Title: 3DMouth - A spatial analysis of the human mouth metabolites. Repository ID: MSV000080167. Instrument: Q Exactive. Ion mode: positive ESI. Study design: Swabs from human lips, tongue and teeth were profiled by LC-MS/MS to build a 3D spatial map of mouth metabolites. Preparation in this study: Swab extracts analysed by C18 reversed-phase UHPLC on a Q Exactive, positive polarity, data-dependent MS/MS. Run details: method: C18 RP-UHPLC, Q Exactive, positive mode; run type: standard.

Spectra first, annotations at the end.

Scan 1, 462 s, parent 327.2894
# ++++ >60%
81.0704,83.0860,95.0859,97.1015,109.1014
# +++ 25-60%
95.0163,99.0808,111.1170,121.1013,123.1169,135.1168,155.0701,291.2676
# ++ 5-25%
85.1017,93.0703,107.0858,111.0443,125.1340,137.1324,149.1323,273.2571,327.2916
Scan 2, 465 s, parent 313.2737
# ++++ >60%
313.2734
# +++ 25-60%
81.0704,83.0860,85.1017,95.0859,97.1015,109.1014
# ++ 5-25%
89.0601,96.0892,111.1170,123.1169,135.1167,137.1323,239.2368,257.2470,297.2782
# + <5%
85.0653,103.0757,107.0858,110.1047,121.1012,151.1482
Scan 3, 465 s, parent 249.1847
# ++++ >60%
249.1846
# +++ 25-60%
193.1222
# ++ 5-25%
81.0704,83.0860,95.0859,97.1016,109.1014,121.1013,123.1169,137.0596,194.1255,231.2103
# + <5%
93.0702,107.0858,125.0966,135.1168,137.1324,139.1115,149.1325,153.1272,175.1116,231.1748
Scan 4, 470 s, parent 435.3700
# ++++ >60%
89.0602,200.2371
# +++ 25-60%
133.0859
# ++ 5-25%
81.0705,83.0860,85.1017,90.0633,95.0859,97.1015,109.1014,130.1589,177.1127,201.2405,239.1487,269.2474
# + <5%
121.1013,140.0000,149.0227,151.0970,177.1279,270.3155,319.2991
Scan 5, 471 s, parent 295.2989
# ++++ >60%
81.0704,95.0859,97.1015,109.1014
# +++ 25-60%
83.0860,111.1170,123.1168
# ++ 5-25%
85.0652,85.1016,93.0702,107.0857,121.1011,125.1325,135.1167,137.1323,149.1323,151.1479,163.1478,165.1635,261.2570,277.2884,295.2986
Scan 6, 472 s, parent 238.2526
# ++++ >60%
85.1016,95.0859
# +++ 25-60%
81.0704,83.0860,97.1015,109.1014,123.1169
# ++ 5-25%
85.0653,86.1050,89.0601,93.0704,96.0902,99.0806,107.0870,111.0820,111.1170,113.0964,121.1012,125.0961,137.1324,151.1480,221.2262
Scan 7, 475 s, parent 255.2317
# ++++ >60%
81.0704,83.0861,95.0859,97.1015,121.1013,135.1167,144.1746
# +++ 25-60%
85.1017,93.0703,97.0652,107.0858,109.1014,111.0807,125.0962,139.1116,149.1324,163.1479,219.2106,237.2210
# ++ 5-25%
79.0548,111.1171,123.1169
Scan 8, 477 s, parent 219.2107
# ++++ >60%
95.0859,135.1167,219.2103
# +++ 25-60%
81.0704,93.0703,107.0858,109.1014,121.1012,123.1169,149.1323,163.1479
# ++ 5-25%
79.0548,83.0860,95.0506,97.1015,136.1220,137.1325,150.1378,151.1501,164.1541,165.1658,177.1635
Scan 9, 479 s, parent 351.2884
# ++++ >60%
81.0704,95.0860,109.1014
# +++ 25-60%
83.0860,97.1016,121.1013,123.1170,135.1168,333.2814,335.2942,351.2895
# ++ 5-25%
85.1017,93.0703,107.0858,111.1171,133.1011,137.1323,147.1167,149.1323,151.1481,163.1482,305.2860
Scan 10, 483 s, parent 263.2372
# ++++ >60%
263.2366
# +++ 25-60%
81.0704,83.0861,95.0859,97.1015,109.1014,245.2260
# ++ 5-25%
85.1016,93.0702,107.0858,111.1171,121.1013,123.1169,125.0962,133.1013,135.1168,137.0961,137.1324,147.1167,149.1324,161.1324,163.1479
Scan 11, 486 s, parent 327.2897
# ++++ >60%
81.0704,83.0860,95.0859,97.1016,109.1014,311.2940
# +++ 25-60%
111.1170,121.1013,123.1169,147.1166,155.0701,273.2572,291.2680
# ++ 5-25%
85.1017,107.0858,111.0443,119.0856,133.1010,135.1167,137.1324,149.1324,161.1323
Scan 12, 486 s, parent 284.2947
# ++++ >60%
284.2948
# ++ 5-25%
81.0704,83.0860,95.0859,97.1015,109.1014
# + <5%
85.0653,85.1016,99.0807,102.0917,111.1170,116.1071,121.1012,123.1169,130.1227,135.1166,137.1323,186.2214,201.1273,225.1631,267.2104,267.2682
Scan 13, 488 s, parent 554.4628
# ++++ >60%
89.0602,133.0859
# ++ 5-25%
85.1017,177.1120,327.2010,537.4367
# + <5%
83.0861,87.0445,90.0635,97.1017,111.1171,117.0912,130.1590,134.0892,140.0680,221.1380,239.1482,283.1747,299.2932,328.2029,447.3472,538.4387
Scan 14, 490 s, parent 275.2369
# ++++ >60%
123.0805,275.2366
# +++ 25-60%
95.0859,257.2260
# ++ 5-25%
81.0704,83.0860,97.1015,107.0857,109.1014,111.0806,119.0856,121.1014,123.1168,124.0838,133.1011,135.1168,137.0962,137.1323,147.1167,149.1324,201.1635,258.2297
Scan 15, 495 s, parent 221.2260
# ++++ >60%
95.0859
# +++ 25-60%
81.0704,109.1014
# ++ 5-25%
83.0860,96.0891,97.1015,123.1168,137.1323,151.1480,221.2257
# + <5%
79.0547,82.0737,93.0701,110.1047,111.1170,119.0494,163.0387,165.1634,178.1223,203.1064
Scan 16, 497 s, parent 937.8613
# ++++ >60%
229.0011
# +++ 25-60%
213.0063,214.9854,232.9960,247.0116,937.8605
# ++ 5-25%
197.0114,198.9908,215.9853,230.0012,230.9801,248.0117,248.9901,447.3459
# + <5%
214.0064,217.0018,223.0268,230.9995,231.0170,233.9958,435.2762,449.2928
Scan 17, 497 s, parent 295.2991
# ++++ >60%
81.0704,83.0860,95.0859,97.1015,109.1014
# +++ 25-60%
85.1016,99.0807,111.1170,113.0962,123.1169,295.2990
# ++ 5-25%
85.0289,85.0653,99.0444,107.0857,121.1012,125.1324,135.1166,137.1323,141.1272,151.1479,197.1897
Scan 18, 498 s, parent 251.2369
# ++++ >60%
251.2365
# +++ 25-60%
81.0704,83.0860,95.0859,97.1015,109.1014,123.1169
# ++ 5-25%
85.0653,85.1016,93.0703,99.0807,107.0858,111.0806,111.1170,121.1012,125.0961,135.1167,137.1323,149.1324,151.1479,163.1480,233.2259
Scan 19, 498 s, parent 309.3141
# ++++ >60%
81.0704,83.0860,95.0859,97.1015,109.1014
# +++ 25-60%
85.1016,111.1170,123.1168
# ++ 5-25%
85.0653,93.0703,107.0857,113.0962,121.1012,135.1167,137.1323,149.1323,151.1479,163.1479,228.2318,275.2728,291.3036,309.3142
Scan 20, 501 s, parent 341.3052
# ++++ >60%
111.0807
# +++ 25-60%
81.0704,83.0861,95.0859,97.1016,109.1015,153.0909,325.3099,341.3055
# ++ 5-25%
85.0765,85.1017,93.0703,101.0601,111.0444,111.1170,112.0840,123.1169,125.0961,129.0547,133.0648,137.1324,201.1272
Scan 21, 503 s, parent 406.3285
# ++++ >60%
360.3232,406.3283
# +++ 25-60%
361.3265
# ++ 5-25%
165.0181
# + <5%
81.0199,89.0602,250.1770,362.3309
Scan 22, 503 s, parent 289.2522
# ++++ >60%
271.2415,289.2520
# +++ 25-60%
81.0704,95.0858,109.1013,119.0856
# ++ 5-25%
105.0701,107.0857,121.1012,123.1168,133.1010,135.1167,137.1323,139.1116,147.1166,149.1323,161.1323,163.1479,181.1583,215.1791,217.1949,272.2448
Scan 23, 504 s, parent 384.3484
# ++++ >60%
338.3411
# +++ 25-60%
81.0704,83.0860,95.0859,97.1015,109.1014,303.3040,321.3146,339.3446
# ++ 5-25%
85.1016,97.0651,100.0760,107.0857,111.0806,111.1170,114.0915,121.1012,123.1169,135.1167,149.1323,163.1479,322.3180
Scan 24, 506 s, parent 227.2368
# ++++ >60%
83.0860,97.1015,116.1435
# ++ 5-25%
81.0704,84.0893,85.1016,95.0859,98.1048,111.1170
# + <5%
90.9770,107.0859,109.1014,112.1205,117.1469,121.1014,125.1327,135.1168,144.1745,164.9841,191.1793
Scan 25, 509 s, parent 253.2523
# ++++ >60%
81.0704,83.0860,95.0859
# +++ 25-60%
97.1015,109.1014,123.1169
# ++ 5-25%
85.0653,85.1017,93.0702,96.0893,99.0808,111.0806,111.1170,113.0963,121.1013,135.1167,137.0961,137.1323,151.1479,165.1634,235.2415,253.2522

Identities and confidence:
1 (327.2894): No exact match. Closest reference: Lactobacillic acid, CCCCCCC1CC1CCCCCCCCCC(=O)O ([M+H]+ 297.2788), shifted by +30.0106 (+CH2O). So [M+H]+ of C20H38O3. The scaffold is a hypothesis.
2 (313.2737): Ion formula C19H37O3+; adduct and structure open.
3 (249.1847): Fragment formulas: 193.1222 C12H17O2+, 109.1014 C8H13+, 95.0859 C7H11+. Ion C16H25O2+, likely [M+H]+ of C16H24O2; structure open.
Candidates for C16H24O2 [M+H]+, with the chance of each: 3',5'-Bis(tert-butyl)-4'-hydroxyacetophenone, CC(=O)c1cc(C(C)(C)C)c(O)c(C(C)(C)C)c1 (13%); not listed (87%)
4 (435.3700): Fragment formulas: 239.1487 C10H23O6+, 109.1014 C8H13+, 97.1015 C7H13+, 95.0859 C7H11+, 85.1017 C6H13+, 83.0860 C6H11+. Ion C24H51O6+, likely [M+H]+ of C24H50O6; structure open. Class: Organooxygen compounds.
Candidates for C24H50O6 [M+H]+, with the chance of each: CCCCCCCCCCCCCCOCCOCCOCCOCCOCCO (52%); not listed (48%)
5 (295.2989): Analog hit: Lactobacillic acid | CCCCCCC1CC1CCCCCCCCCC(=O)O | [M+H]+ | delta -1.9793 | +CH2 -O. So [M+H]+ of C20H38O. The link is tentative.
6 (238.2526): Ion formula C16H32N+; adduct and structure open. May be an in-source fragment.
7 (255.2317): Ion formula C16H31O2+; adduct and structure open. Class: Fatty Acyls.
8 (219.2107): Ion formula C16H27+; adduct and structure open. Co-elutes with 7, which gives this ion as a fragment: possibly formed in the source.
9 (351.2884): Ion formula C22H39O3+; adduct and structure open.
10 (263.2372): Ion formula C18H31O+; adduct and structure open.
11 (327.2897): Ion formula C20H39O3+; adduct and structure open.
12 (284.2947): Ion formula C18H38NO+; adduct and structure open.
13 (554.4628): Peaks explained: 537.4367 C29H61O8+, 327.2010 C14H31O8+, 85.1017 C6H13+. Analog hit: Polidocanol | CCCCCCCCCCCCOCCOCCOCCOCCOCCOCCOCCOCCOCCO | [M+NH4]+ | delta -46.0055 | -CH2O2. Ion C29H64NO8+, neutral C29H60O8. The scaffold is a hypothesis.
14 (275.2369): Ion C19H31O+, likely [M+H]+ of C19H30O; structure open.
Candidates for C19H30O [M+H]+, with the chance of each: CC1(C)CCCC2(C)C1CCC1CC3CC12CCC3=O (9%); CC1=CCC2C(CCC3C(C)(C)CCCC23C)C(=O)C1 (3%); not listed (88%)
15 (221.2260): Assigned ions: 95.0859 C7H11+, 81.0704 C6H9+. Ion formula C16H29+; adduct and structure open.
16 (937.8613): Not annotated.
17 (295.2991): Ion formula C20H39O+; adduct and structure open.
18 (251.2369): Ion formula C17H31O+; adduct and structure open.
19 (309.3141): Assigned ions: 109.1014 C8H13+, 95.0859 C7H11+. Ion formula C21H41O+; adduct and structure open.
20 (341.3052): Ion formula C21H41O3+; adduct and structure open.
21 (406.3285): Ion C23H45NNaO3+, likely [M+Na]+ of C23H45NO3; structure open. Another ion of the same compound would help confirm this.
22 (289.2522): Ion formula C20H33O+; adduct and structure open.
23 (384.3484): Ion C23H46NO3+, likely [M+H]+ of C23H45NO3; structure open.
24 (227.2368): Ion formula C15H31O+; adduct and structure open.
25 (253.2523): Ion formula C17H33O+; adduct and structure open.
Candidates for C17H34O2 [M+H-H2O]+, with the chance of each: 5-hydroxyheptadecan-2-one, CCCCCCCCCCCCC(O)CCC(C)=O (9%); 2-hydroxyheptadecan-4-one, CCCCCCCCCCCCCC(=O)CC(C)O (5%); not listed (86%)
